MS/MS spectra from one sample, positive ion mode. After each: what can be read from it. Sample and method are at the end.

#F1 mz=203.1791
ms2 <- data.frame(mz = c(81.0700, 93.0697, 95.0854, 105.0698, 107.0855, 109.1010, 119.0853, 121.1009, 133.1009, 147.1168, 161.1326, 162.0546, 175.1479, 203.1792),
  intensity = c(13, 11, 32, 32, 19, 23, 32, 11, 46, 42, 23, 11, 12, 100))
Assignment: Ion formula C15H23+; adduct and structure open. Confidence 1.00. Elutes at 5.6 min.
Peaks: 81.0700 = C6H9+ | 93.0697 = C7H9+ | 95.0854 = C7H11+ | 105.0698 = C8H9+ | 107.0855 = C8H11+ | 109.1010 = C8H13+ | 119.0853 = C9H11+ | 121.1009 = C9H13+ | 133.1009 = C10H13+ | 147.1168 = C11H15+ | 161.1326 = C12H17+ | 175.1479 = C13H19+ | 203.1792 = C15H23+ precursor

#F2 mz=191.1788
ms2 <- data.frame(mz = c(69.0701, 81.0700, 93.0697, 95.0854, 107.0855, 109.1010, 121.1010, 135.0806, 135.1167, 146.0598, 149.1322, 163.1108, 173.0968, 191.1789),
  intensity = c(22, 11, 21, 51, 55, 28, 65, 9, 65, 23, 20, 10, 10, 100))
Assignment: Ion formula C14H23+; adduct and structure open. Confidence 1.00. Elutes at 5.7 min.
Peaks: 69.0701 = C5H9+ | 81.0700 = C6H9+ | 93.0697 = C7H9+ | 95.0854 = C7H11+ | 107.0855 = C8H11+ | 109.1010 = C8H13+ | 121.1010 = C9H13+ | 135.1167 = C10H15+ | 149.1322 = C11H17+ | 191.1789 = C14H23+ precursor

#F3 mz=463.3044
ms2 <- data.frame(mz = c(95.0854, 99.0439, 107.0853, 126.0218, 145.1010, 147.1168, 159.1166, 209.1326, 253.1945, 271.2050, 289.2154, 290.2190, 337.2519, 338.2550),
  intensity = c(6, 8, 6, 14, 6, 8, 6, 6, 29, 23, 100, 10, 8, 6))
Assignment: Ion C27H43O6+, likely [M+H]+ of C27H42O6; structure open. Class: Steroids and steroid derivatives. Confidence 0.94. Elutes at 5.7 min.
Peaks: 95.0854 = C7H11+ | 99.0439 = C5H7O2+ | 107.0853 = C8H11+ | 145.1010 = C11H13+ | 147.1168 = C11H15+ | 159.1166 = C12H15+ | 209.1326 = C16H17+ | 253.1945 = C19H25+ | 271.2050 = C19H27O+ | 289.2154 = C19H29O2+ | 337.2519 = C24H33O+

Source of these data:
Organism or sample type: Mus musculus
Instrument: Q Exactive
Latitude and longitude as deposited: 42.06 N, 87.67 W
Extract: methanol-water (1:1)
Material: stool
Method: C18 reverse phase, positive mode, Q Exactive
Strain: C57BL/6N
Treatment: MV
Sleep: ad libitum
Time: pre sleep deprivation
Data set: ONR Primary - Stool
Repository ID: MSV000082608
